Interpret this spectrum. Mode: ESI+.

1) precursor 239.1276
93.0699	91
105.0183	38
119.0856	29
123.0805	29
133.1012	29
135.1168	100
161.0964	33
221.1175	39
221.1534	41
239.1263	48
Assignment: Ion C13H19O4+, likely [M+H]+ of C13H18O4; structure open. Estimated probability 0.92. Eluted at 130 s.
Assigned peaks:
- 239.1263: C13H19O4+ (precursor)
- 221.1175: C13H17O3+ (H2O lost)
- 161.0964: C11H13O+ (C2H6O3 lost)
- 123.0805: C8H11O+
- 119.0856: C9H11+
- 105.0183: C3H5O4+
- 93.0699: C7H9+

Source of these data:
Source given for the study: environmental samples
Mass spectrometer: Q Exactive
Preparation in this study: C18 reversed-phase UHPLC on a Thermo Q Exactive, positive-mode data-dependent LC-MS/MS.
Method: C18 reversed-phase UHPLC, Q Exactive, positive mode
Project: EMP 500 Metabolomics
Keywords: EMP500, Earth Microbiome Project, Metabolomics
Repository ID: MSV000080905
